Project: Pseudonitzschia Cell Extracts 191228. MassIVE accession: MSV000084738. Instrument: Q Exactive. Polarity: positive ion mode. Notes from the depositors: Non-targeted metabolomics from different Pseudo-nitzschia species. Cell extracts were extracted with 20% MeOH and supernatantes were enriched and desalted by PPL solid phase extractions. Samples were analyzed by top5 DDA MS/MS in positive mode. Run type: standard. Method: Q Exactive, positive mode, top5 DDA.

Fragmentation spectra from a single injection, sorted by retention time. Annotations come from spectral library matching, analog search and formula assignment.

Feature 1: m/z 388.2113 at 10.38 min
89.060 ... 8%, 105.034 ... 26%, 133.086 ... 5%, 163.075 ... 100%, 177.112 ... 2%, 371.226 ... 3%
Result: Tentative composition C22H30NO5+. (p = 0.71).
Fragment ions: 105.034 C7H5O+ | 163.075 C10H11O2+

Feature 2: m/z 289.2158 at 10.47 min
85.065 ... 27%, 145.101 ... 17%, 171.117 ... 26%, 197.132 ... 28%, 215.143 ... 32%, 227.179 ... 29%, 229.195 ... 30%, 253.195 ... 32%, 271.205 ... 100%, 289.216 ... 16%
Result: Composition C19H29O2+; not identified further. (p = 1.00).
Fragment ions: 85.065 C5H9O+ | 145.101 C11H13+ | 171.117 C13H15+ | 215.143 C15H19O+ | 227.179 C17H23+ | 229.195 C17H25+ | 271.205 C19H27O+ | 289.216 precursor

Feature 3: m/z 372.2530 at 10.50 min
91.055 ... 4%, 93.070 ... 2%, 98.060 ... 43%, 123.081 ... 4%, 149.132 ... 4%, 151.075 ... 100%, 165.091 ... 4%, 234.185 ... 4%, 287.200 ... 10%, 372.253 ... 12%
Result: Composition C23H34NO3+; not identified further. (p = 0.94).
Fragment ions: 98.060 C5H8NO+ | 149.132 C11H17+ | 151.075 C9H11O2+ | 372.253 precursor

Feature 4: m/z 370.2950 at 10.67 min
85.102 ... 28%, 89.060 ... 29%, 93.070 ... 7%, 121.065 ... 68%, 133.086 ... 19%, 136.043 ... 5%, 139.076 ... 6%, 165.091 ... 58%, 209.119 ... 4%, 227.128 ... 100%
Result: Likely formula C21H36O4 ([M+NH4]+, ion C21H40NO4+). Class: Phenol ethers. (p = 0.99).
Ranked candidates for C21H36O4 [M+NH4]+: CCCCCCC(C)(C)c1ccc(OCCOCCOCCO)cc1 29% | none of these 71%
Fragment ions: 85.102 C6H13+ | 93.070 C7H9+ | 121.065 C8H9O+ | 139.076 C8H11O2+ | 165.091 C10H13O2+ | 227.128 C12H19O4+

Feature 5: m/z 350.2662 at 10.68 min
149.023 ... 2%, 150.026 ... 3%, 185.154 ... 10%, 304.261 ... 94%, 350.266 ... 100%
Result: Composition C19H37NNaO3+; not identified further. Another ion of the same compound would help confirm this. (p = 0.94).
Fragment ions: 185.154 C11H21O2+ | 304.261 C18H35NNaO+ | 350.266 precursor

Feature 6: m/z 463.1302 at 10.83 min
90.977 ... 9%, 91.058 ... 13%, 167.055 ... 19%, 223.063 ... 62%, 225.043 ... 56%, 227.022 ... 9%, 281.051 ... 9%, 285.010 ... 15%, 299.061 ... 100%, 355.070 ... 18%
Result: Composition C23H22F3N2O3S+; not identified further. (p = 0.99).
Fragment ions: 91.058 C4H11S+ | 299.061 C16H13NO3S+• | 355.070 C19H10F3N2O2+

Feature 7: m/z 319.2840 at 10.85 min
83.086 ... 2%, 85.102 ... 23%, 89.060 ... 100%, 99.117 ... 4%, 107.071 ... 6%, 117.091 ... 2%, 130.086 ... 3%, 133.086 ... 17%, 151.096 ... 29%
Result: Level 3: C18H38O4 | [M+H]+ | Triethylene Glycol Monododecyl Ether or isomer | CCCCCCCCCCCCOCCOCCOCCO Chain, branch and double-bond positions are not determined.
Fragment ions: 85.102 C6H13+ | 99.117 C7H15+ | 107.071 C4H11O3+ | 151.096 C6H15O4+

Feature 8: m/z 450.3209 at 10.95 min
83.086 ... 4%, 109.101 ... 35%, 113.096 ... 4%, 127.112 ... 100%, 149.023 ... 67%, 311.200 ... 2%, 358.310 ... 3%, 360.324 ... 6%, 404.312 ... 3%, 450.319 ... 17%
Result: Tentative composition C26H44NO5+. Class: Benzene and substituted derivatives. (p = 0.82).
Fragment ions: 109.101 C8H13+ | 113.096 C7H13O+ | 127.112 C8H15O+ | 149.023 C8H5O3+ | 450.319 precursor

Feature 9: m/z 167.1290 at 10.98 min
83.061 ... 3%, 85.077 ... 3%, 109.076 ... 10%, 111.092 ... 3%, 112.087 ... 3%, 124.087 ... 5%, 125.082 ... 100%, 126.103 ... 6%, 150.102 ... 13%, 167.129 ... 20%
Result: Likely formula C8H14N4 ([M+H]+, ion C8H15N4+). (p = 0.89).
Fragment ions: 109.076 C6H9N2+ | 124.087 C6H10N3+ | 125.082 C5H9N4+ | 126.103 C6H12N3+ | 150.102 C8H12N3+ | 167.129 precursor

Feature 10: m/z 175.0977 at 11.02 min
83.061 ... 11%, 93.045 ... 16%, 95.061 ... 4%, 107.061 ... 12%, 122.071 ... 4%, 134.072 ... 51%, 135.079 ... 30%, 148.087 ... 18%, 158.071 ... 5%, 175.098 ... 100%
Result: Composition C9H11N4+; not identified further. (p = 0.97).
Fragment ions: 83.061 C4H7N2+ | 93.045 C5H5N2+ | 95.061 C5H7N2+ | 107.061 C6H7N2+ | 122.071 C6H8N3+ | 134.072 C7H8N3+ | 135.079 C7H9N3+• | 148.087 C8H10N3+ | 158.071 C9H8N3+ | 175.098 precursor

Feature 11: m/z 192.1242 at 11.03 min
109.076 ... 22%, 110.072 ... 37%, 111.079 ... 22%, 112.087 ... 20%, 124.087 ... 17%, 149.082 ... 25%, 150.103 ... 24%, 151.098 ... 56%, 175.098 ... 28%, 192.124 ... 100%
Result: Composition C9H14N5+; not identified further. (p = 0.96).
Fragment ions: 109.076 C6H9N2+ | 110.072 C5H8N3+ | 112.087 C5H10N3+ | 124.087 C6H10N3+ | 149.082 C7H9N4+ | 150.103 C8H12N3+ | 151.098 C7H11N4+ | 175.098 C9H11N4+ | 192.124 precursor

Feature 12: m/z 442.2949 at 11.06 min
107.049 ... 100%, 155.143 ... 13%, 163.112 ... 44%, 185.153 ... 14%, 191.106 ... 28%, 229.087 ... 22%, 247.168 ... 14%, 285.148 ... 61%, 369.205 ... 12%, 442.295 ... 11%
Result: Likely formula C27H36O4 ([M+NH4]+, ion C27H40NO4+). (p = 0.92).
Fragment ions: 107.049 C7H7O+ | 155.143 C10H19O+ | 163.112 C11H15O+ | 191.106 C12H15O2+ | 229.087 C14H13O3+ | 285.148 C18H21O3+ | 442.295 precursor

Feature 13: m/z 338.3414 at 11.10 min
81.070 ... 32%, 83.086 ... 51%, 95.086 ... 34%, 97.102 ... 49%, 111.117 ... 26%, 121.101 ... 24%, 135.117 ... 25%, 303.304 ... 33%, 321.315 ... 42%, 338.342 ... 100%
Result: Composition C22H44NO+; not identified further. Class: Fatty Acyls. (p = 1.00).
Fragment ions: 81.070 C6H9+ | 83.086 C6H11+ | 95.086 C7H11+ | 97.102 C7H13+ | 111.117 C8H15+ | 121.101 C9H13+ | 135.117 C10H15+ | 303.304 C22H39+ | 321.315 C22H41O+ | 338.342 precursor

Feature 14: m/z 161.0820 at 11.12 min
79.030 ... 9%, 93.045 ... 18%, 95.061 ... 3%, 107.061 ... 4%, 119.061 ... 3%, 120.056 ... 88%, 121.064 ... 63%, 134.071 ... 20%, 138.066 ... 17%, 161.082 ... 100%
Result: Composition C8H9N4+; not identified further. (p = 1.00).
Fragment ions: 79.030 C4H3N2+ | 93.045 C5H5N2+ | 107.061 C6H7N2+ | 120.056 C6H6N3+ | 121.064 C6H7N3+• | 134.071 C7H8N3+ | 161.082 precursor

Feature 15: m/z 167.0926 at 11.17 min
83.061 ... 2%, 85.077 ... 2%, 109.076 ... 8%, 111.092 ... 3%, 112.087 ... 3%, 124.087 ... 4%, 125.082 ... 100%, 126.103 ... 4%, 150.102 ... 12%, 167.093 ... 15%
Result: Likely formula C7H10N4O ([M+H]+, ion C7H11N4O+). (p = 0.94).
Ranked candidates for C7H10N4O [M+H]+: CC(=O)Nc1nc(C)nc(C)n1 (in silico) 6% | CC(=O)Nc1nnc(C)c(C)n1 (in silico) 5% | N-[6-(methylamino)pyrimidin-4-yl]acetamide, CNc1cc(NC(C)=O)ncn1 4% | none of these 85%
Fragment ions: 109.076 C6H9N2+ | 124.087 C6H10N3+ | 125.082 C5H9N4+ | 167.093 precursor

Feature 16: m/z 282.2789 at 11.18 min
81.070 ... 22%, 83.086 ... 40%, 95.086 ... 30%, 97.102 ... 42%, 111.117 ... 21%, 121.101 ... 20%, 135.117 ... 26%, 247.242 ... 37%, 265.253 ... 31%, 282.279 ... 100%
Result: C18H35NO, seen as [M+H]+: FA 18:1 amide. The chain is known only by its carbons and double bonds. (fatty acid amide).
Fragment ions: 81.070 C6H9+ | 83.086 C6H11+ | 95.086 C7H11+ | 97.102 C7H13+ | 111.117 C8H15+ | 121.101 C9H13+ | 135.117 C10H15+ | 247.242 C18H31+ | 265.253 C18H33O+ | 282.279 precursor

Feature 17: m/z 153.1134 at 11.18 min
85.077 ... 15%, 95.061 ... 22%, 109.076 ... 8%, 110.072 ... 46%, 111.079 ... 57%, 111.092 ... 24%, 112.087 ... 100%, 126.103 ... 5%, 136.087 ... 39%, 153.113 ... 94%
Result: Composition C7H13N4+; not identified further. (p = 1.00).
Fragment ions: 85.077 C4H9N2+ | 95.061 C5H7N2+ | 109.076 C6H9N2+ | 110.072 C5H8N3+ | 111.092 C6H11N2+ | 112.087 C5H10N3+ | 126.103 C6H12N3+ | 136.087 C7H10N3+ | 153.113 precursor

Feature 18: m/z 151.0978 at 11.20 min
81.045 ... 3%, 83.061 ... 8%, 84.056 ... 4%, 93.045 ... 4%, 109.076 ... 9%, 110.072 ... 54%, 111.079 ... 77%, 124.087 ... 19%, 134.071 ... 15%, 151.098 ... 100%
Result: Composition C7H11N4+; not identified further. (p = 0.99).
Fragment ions: 83.061 C4H7N2+ | 84.056 C3H6N3+ | 93.045 C5H5N2+ | 109.076 C6H9N2+ | 110.072 C5H8N3+ | 124.087 C6H10N3+ | 134.071 C7H8N3+ | 151.098 precursor

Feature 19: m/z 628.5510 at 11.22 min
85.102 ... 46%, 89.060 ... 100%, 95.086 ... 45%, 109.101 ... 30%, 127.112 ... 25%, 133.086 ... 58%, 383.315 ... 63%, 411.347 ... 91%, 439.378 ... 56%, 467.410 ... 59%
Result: triacylglycerol; TG 34:0; C37H70O6; [M+NH4]+.
Fragment ions: 85.102 C6H13+ | 95.086 C7H11+ | 109.101 C8H13+ | 127.112 C8H15O+ | 439.378 C27H51O4+ | 467.410 C29H55O4+

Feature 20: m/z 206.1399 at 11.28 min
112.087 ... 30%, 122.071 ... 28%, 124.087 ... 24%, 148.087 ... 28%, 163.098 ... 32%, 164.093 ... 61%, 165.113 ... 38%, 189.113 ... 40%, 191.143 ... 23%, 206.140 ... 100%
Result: Composition C10H16N5+; not identified further. (p = 0.97).
Fragment ions: 112.087 C5H10N3+ | 122.071 C6H8N3+ | 124.087 C6H10N3+ | 148.087 C8H10N3+ | 163.098 C8H11N4+ | 164.093 C7H10N5+ | 165.113 C8H13N4+ | 189.113 C10H13N4+ | 206.140 precursor

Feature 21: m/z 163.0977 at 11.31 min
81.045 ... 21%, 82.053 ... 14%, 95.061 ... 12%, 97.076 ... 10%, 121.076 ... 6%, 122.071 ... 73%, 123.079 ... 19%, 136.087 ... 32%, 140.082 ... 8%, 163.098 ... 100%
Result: Composition C8H11N4+; not identified further. (p = 1.00).
Fragment ions: 81.045 C4H5N2+ | 95.061 C5H7N2+ | 97.076 C5H9N2+ | 121.076 C7H9N2+ | 122.071 C6H8N3+ | 123.079 C6H9N3+• | 136.087 C7H10N3+ | 163.098 precursor

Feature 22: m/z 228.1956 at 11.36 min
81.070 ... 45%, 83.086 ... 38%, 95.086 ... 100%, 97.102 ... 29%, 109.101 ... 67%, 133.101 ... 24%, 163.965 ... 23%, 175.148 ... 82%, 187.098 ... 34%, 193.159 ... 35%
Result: Composition C13H26NO2+; not identified further. (p = 1.00).
Fragment ions: 81.070 C6H9+ | 83.086 C6H11+ | 95.086 C7H11+ | 97.102 C7H13+ | 109.101 C8H13+ | 133.101 C10H13+ | 175.148 C13H19+ | 193.159 C13H21O+

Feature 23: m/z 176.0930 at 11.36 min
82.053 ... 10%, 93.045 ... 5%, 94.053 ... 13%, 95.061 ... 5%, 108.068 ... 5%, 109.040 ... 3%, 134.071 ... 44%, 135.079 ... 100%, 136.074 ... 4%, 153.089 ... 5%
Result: Composition C8H10N5+; not identified further. (p = 0.99).
Fragment ions: 93.045 C5H5N2+ | 94.053 C5H6N2+• | 95.061 C5H7N2+ | 134.071 C7H8N3+ | 135.079 C7H9N3+•

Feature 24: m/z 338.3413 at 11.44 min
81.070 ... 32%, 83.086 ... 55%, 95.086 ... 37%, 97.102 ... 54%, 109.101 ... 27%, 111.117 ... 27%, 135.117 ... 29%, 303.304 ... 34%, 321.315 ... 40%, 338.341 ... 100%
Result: Composition C22H44NO+; not identified further. Class: Fatty Acyls. (p = 1.00).
Fragment ions: 81.070 C6H9+ | 83.086 C6H11+ | 95.086 C7H11+ | 97.102 C7H13+ | 109.101 C8H13+ | 111.117 C8H15+ | 135.117 C10H15+ | 338.341 precursor

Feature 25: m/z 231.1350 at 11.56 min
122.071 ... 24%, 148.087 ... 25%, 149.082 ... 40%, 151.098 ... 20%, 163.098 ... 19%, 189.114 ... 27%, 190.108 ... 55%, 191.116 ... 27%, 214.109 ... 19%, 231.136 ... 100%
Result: Composition C11H15N6+; not identified further. Another ion of the same compound would help confirm this. (p = 0.97).
Fragment ions: 122.071 C6H8N3+ | 148.087 C8H10N3+ | 149.082 C7H9N4+ | 151.098 C7H11N4+ | 163.098 C8H11N4+ | 189.114 C10H13N4+ | 190.108 C9H12N5+ | 191.116 C9H13N5+• | 214.109 C11H12N5+ | 231.136 precursor

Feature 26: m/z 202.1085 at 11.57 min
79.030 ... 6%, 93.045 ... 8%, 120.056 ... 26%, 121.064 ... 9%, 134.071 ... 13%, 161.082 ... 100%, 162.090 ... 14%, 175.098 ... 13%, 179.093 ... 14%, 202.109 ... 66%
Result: Composition C10H12N5+; not identified further. (p = 0.99).
Fragment ions: 79.030 C4H3N2+ | 93.045 C5H5N2+ | 120.056 C6H6N3+ | 134.071 C7H8N3+ | 161.082 C8H9N4+ | 162.090 C8H10N4+• | 175.098 C9H11N4+ | 202.109 precursor

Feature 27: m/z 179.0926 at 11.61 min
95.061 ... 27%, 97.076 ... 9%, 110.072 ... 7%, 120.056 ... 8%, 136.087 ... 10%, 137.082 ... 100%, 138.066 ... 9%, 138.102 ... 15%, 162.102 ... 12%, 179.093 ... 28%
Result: Composition C8H11N4O+; not identified further. (p = 0.96).
Fragment ions: 95.061 C5H7N2+ | 97.076 C5H9N2+ | 110.072 C5H8N3+ | 120.056 C6H6N3+ | 136.087 C7H10N3+ | 137.082 C6H9N4+ | 138.066 C6H8N3O+ | 179.093 precursor

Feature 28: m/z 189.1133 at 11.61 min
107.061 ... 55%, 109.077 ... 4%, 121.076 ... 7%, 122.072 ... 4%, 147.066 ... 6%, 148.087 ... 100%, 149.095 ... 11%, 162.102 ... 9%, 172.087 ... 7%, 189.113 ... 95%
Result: Composition C10H13N4+; not identified further. (p = 0.99).
Fragment ions: 107.061 C6H7N2+ | 121.076 C7H9N2+ | 147.066 C7H7N4+ | 148.087 C8H10N3+ | 149.095 C8H11N3+• | 162.102 C9H12N3+ | 172.087 C10H10N3+ | 189.113 precursor

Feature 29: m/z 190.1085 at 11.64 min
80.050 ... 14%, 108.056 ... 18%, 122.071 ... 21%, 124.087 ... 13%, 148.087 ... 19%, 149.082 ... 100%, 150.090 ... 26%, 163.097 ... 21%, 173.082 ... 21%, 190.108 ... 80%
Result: Composition C9H12N5+; not identified further. (p = 0.99).
Fragment ions: 80.050 C5H6N+ | 108.056 C5H6N3+ | 122.071 C6H8N3+ | 124.087 C6H10N3+ | 148.087 C8H10N3+ | 149.082 C7H9N4+ | 150.090 C7H10N4+• | 163.097 C8H11N4+ | 173.082 C9H9N4+ | 190.108 precursor

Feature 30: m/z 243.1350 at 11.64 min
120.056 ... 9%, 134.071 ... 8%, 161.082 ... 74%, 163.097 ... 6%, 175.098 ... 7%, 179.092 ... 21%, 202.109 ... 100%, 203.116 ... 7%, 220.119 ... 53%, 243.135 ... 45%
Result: Composition C12H15N6+; not identified further. Another ion of the same compound would help confirm this. (p = 0.97).
Fragment ions: 120.056 C6H6N3+ | 134.071 C7H8N3+ | 161.082 C8H9N4+ | 163.097 C8H11N4+ | 175.098 C9H11N4+ | 202.109 C10H12N5+ | 243.135 precursor

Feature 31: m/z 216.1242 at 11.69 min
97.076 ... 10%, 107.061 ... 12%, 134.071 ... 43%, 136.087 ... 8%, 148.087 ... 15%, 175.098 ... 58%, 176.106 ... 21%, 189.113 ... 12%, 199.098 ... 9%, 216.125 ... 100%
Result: Composition C11H14N5+; not identified further. (p = 1.00).
Fragment ions: 97.076 C5H9N2+ | 107.061 C6H7N2+ | 134.071 C7H8N3+ | 136.087 C7H10N3+ | 148.087 C8H10N3+ | 175.098 C9H11N4+ | 176.106 C9H12N4+• | 189.113 C10H13N4+ | 199.098 C11H11N4+ | 216.125 precursor

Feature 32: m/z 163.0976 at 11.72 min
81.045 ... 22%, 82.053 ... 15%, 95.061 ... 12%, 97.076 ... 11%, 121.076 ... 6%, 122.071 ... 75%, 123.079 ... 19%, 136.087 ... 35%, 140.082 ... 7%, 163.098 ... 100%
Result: Composition C8H11N4+; not identified further. (p = 1.00).
Fragment ions: 81.045 C4H5N2+ | 95.061 C5H7N2+ | 97.076 C5H9N2+ | 121.076 C7H9N2+ | 122.071 C6H8N3+ | 123.079 C6H9N3+• | 136.087 C7H10N3+ | 163.098 precursor

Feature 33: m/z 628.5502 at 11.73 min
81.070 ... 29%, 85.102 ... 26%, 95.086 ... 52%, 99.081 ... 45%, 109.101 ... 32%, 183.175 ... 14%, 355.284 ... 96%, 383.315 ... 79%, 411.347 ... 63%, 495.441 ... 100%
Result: Level 3: TG 34:0 | C37H70O6 | [M+NH4]+. Sum composition; the individual chains are not resolved.
Fragment ions: 81.070 C6H9+ | 85.102 C6H13+ | 95.086 C7H11+ | 99.081 C6H11O+ | 109.101 C8H13+ | 183.175 C12H23O+ | 355.284 C21H39O4+ | 383.315 C23H43O4+ | 411.347 C25H47O4+ | 495.441 C31H59O4+

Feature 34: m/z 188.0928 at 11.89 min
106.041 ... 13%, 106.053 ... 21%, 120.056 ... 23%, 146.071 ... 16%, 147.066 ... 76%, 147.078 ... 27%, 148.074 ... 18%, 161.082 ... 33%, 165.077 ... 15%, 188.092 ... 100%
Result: Composition C9H10N5+; not identified further. (p = 0.98).
Fragment ions: 106.041 C5H4N3+ | 106.053 C6H6N2+• | 120.056 C6H6N3+ | 146.071 C8H8N3+ | 147.066 C7H7N4+ | 147.078 C8H9N3+• | 148.074 C7H8N4+• | 161.082 C8H9N4+ | 188.092 precursor

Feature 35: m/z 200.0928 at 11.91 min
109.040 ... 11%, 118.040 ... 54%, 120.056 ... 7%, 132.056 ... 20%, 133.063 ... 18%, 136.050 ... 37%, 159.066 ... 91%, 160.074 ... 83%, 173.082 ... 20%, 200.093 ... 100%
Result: Composition C10H10N5+; not identified further. (p = 0.93).
Fragment ions: 118.040 C6H4N3+ | 120.056 C6H6N3+ | 132.056 C7H6N3+ | 133.063 C7H7N3+• | 159.066 C8H7N4+ | 160.074 C8H8N4+• | 173.082 C9H9N4+ | 200.093 precursor

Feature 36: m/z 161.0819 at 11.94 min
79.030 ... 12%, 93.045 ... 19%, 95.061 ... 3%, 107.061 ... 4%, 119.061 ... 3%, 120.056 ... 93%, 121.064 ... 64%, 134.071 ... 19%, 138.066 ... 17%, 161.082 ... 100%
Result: Composition C8H9N4+; not identified further. (p = 1.00).
Fragment ions: 79.030 C4H3N2+ | 93.045 C5H5N2+ | 107.061 C6H7N2+ | 120.056 C6H6N3+ | 121.064 C6H7N3+• | 134.071 C7H8N3+ | 161.082 precursor

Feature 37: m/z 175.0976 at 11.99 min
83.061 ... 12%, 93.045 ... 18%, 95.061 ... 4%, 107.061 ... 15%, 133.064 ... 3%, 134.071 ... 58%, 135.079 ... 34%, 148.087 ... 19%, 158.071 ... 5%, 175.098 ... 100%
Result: Composition C9H11N4+; not identified further. (p = 0.97).
Fragment ions: 83.061 C4H7N2+ | 93.045 C5H5N2+ | 95.061 C5H7N2+ | 107.061 C6H7N2+ | 134.071 C7H8N3+ | 135.079 C7H9N3+• | 148.087 C8H10N3+ | 158.071 C9H8N3+ | 175.098 precursor

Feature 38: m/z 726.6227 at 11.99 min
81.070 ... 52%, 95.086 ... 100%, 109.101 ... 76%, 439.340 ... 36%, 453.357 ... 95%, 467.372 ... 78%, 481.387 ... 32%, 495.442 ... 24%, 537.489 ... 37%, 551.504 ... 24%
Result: Tentative composition C43H84NO7+.
Fragment ions: 81.070 C6H9+ | 95.086 C7H11+ | 109.101 C8H13+ | 495.442 C31H59O4+ | 537.489 C34H65O4+ | 551.504 C35H67O4+
